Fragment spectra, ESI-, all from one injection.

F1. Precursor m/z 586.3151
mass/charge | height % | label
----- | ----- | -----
44.998 | 6 | CHO2-
242.080 | 5 | C7H17NO6P-
257.228 | 15 | C19H29-
301.218 | 100 | C20H29O2-
526.293 | 20 | C27H45NO7P- (loss of C2H4O2)
Annotation: Lipid: LPC 20:5 (C28H48NO7P, [M+HCOO]-). The chain is known only by its carbons and double bonds.

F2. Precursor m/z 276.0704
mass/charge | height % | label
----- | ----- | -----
102.021 | 1 | 
177.905 | 1 | 
230.065 | 5 | C13H12NOS- (loss of CH2O2)
231.034 | 1 | 
233.052 | 10 | C12H11NO2S-•
246.049 | 4 | 
248.075 | 33 | C13H14NO2S- (loss of CO)
258.060 | 9 | C14H12NO2S- (loss of H2O)
261.044 | 2 | 
274.054 | 3 | 
276.070 | 100 | C14H14NO3S- precursor
Annotation: Tentative composition C14H14NO3S-. Confidence 0.72.

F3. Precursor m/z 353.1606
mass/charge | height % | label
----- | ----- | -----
59.014 | 2 | C2H3O2-
75.009 | 2 | C2H3O3-
85.030 | 7 | C4H5O2-
87.009 | 2 | C3H3O3-
95.014 | 3 | C5H3O2-
99.009 | 4 | C4H3O3-
103.004 | 2 | C3H3O4-
113.025 | 26 | C5H5O3-
117.019 | 3 | C4H5O4-
129.020 | 2 | C5H5O4-
157.015 | 2 | C6H5O5- (loss of C12H20O2)
175.025 | 11 | C6H7O6- (loss of C12H18O)
177.129 | 53 | C12H17O- (loss of C6H8O6)
353.160 | 100 | C18H25O7- precursor
Annotation: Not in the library, but it fragments like Phenyl glucuronide (O=C(O)C1OC(Oc2ccccc2)C(O)C(O)C1O) offset by +84.0939 = +C6H12. 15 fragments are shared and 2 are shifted. So [M-H]- of C18H26O7. The formula is firmer than the structure.

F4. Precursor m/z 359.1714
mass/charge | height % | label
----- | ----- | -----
99.082 | 3 | 
101.060 | 8 | 
115.076 | 100 | C6H11O2-
129.055 | 8 | C6H9O3-
131.035 | 16 | C5H7O4-
131.071 | 3 | 
137.097 | 12 | C9H13O-
155.108 | 14 | C9H15O2-
199.090 | 18 | 
225.150 | 4 | C13H21O3- (loss of C4H6O5)
235.170 | 30 | C15H23O2- (loss of C2H4O6)
290.933 | 3 | 
297.172 | 11 | C16H25O5- (loss of CH2O3)
Annotation: Ion C17H27O8-, likely [M-H]- of C17H28O8; structure open. Confidence 0.94.

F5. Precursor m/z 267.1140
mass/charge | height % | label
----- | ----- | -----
209.072 | 3 | C13H9N2O- (loss of C3H6O)
223.087 | 4 | C14H11N2O- (loss of C2H4O)
223.170 | 2 | 
224.097 | 8 | 
251.083 | 3 | C15H11N2O2- (loss of CH4)
252.090 | 64 | C15H12N2O2-•
267.114 | 100 | C16H15N2O2- precursor
Annotation: Ion C16H15N2O2-, likely [M-H]- of C16H16N2O2; structure open. Confidence 0.94.
Candidates for C16H16N2O2 [M-H]-, with the chance of each: CC1=CC(C)=NC1=C1C(=O)C(c2[nH]c(C)cc2C)C1=O, p=0.23 | CC1=CC(C)N2C(=O)C3=C4C(C)=CC(C)N4C(=O)C3=C12, p=0.14 | C=C1C=C(C)c2cc3c(C)cc(O)nc3c(O)c2N1C, p=0.04 | not listed, p=0.59

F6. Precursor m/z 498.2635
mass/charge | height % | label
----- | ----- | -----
203.180 | 3 | 
214.049 | 7 | C5H13NO6P-
257.227 | 19 | C19H29-
301.218 | 100 | C20H29O2- (loss of C5H12NO5P)
452.334 | 6 | 
498.265 | 12 | C25H41NO7P- precursor
Annotation: Level 3: LPE 20:5 | C25H42NO7P | [M-H]-. Double-bond position and branching are not determined.

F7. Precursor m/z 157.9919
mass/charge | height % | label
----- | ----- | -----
79.958 | 1 | 
94.030 | 9 | C5H4NO- (loss of O2S)
113.024 | 1 | 
157.992 | 100 | C5H4NO3S- precursor
Annotation: Ion C5H4NO3S-, likely [M-H]- of C5H5NO3S; structure open. Confidence 0.96.
Candidates for C5H5NO3S [M-H]-, with the chance of each: pyridine-3-sulfonic acid, O=S(=O)(O)c1cccnc1, p=0.35 | pyridine-2-sulfonic acid, O=S(=O)(O)c1ccccn1, p=0.06 | pyridine-4-sulfonic acid, O=S(=O)(O)c1ccncc1, p=0.04 | not listed, p=0.55

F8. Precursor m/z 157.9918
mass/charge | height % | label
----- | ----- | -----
79.958 | 2 | 
94.030 | 10 | C5H4NO- (loss of O2S)
113.024 | 1 | 
157.992 | 100 | C5H4NO3S- precursor
Annotation: Ion C5H4NO3S-, likely [M-H]- of C5H5NO3S; structure open. Confidence 0.96.
Candidates for C5H5NO3S [M-H]-, with the chance of each: pyridine-3-sulfonic acid, O=S(=O)(O)c1cccnc1, p=0.35 | pyridine-2-sulfonic acid, O=S(=O)(O)c1ccccn1, p=0.06 | pyridine-4-sulfonic acid, O=S(=O)(O)c1ccncc1, p=0.04 | not listed, p=0.55

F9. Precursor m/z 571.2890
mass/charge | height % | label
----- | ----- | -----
152.996 | 25 | C3H6O5P-
241.012 | 21 | C6H10O8P-
255.233 | 39 | C16H31O2-
315.049 | 14 | C9H16O10P-
391.230 | 5 | 
571.289 | 100 | C25H48O12P- precursor
Annotation: lysophosphatidylinositol; LPI 16:0; C25H49O12P; [M-H]-.

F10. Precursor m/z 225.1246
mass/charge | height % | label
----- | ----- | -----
41.999 | 28 | CNO- (loss of C10H17NO2)
138.126 | 1 | 
181.123 | 1 | 
182.118 | 15 | C10H16NO2- (loss of HNCO)
225.123 | 100 | C11H17N2O3- precursor
Annotation: Composition C11H17N2O3-; not identified further. Confidence 1.00.

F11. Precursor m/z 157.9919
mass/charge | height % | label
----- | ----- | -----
79.956 | 1 | 
94.030 | 11 | C5H4NO- (loss of O2S)
113.025 | 2 | 
157.992 | 100 | C5H4NO3S- precursor
Annotation: Ion C5H4NO3S-, likely [M-H]- of C5H5NO3S; structure open. Confidence 0.96.
Candidates for C5H5NO3S [M-H]-, with the chance of each: pyridine-3-sulfonic acid, O=S(=O)(O)c1cccnc1, p=0.35 | pyridine-2-sulfonic acid, O=S(=O)(O)c1ccccn1, p=0.06 | pyridine-4-sulfonic acid, O=S(=O)(O)c1ccncc1, p=0.04 | not listed, p=0.55

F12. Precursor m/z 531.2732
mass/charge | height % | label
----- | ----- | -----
152.996 | 6 | C3H6O5P-
303.232 | 100 | C20H31O2-
531.281 | 16 | 
Annotation: Lipid: LPG 20:4 (C26H45O9P, [M-H]-). Double-bond position and branching are not determined.

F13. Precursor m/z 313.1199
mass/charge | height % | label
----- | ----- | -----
122.061 | 3 | C7H8NO- (loss of C10H9NO3)
134.062 | 1 | 
160.064 | 1 | 
213.104 | 7 | C13H13N2O- (loss of C4H4O3)
215.095 | 2 | 
227.121 | 1 | 
241.101 | 4 | 
241.137 | 4 | 
242.118 | 4 | C15H16NO2- (loss of C2HNO2)
251.119 | 12 | C16H15N2O- (loss of CH2O3)
254.108 | 3 | 
267.113 | 2 | 
269.130 | 38 | C16H17N2O2- (loss of CO2)
276.879 | 5 | 
285.125 | 20 | C16H17N2O3- (loss of CO)
294.889 | 3 | 
295.110 | 1 | 
313.120 | 100 | C17H17N2O4- precursor
Annotation: Composition C17H17N2O4-; not identified further. Confidence 0.98.

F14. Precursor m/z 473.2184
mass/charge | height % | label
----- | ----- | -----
85.030 | 4 | 
95.014 | 4 | 
99.009 | 3 | 
113.024 | 32 | C5H5O3-
175.025 | 10 | C6H7O6-
297.186 | 100 | C20H25O2- (loss of C6H8O6)
Annotation: Ion C26H33O8-, likely [M-H]- of C26H34O8; structure open. Confidence 0.90.
Candidates for C26H34O8 [M-H]-, with the chance of each: C=C1Oc2cc(CCCCC)cc(OC3OC(C(=O)O)C(O)C(O)C3O)c2C2C=C(C)CCC12, p=0.11 | not listed, p=0.89

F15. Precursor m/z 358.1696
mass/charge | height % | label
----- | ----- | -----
44.998 | 11 | CHO2-
79.957 | 9 | 
157.992 | 69 | C5H4NO3S-
312.164 | 100 | C16H26NO3S- (loss of CH2O2)
314.179 | 97 | C16H28NO3S- (loss of CO2)
358.169 | 17 | C17H28NO5S- precursor
Annotation: Tentative composition C17H28NO5S-. Confidence 0.72.

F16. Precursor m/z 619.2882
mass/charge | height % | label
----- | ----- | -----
152.996 | 49 | C3H6O5P-
171.007 | 2 | 
223.001 | 6 | C6H8O7P-
241.012 | 22 | C6H10O8P-
259.238 | 3 | 
303.232 | 64 | C20H31O2-
315.049 | 24 | C9H16O10P-
619.288 | 100 | C29H48O12P- precursor
Annotation: Level 3: LPI 20:4 | C29H49O12P | [M-H]-.

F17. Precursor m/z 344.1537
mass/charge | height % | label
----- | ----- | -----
44.998 | 13 | CHO2-
79.958 | 9 | 
157.992 | 69 | C5H4NO3S- (loss of C11H22O2)
298.148 | 100 | C15H24NO3S- (loss of CH2O2)
300.164 | 100 | C15H26NO3S- (loss of CO2)
344.153 | 21 | C16H26NO5S- precursor
Annotation: Tentative composition C16H26NO5S-. Confidence 0.84.

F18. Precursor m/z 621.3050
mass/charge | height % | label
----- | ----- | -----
152.996 | 33 | C3H6O5P-
223.002 | 3 | 
241.012 | 23 | C6H10O8P-
305.221 | 3 | 
305.249 | 73 | C20H33O2-
315.048 | 14 | C9H16O10P-
441.232 | 3 | 
621.304 | 100 | C29H50O12P- precursor
Annotation: Lipid: LPI 20:3 (C29H51O12P, [M-H]-).

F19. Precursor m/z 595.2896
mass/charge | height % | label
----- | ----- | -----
152.993 | 20 | 
241.013 | 29 | C6H10O8P-
279.233 | 100 | C18H31O2-
315.060 | 9 | 
415.224 | 7 | 
Annotation: Lipid: LPI 18:2 (C27H49O12P, [M-H]-). Double-bond position and branching are not determined.

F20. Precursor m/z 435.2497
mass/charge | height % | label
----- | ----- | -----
277.181 | 100 | C17H25O3- (loss of C6H10N2O3)
435.250 | 23 | C23H35N2O6- precursor
Annotation: Ion C23H35N2O6-, likely [M-H]- of C23H36N2O6; structure open. Class: Carboxylic acids and derivatives. Confidence 0.97.
Candidates for C23H36N2O6 [M-H]-, with the chance of each: CC(C)(C)c1cc(CCC(=O)OCCNC(=O)C(=O)NCCO)cc(C(C)(C)C)c1O (in silico), p=0.21 | not listed, p=0.79
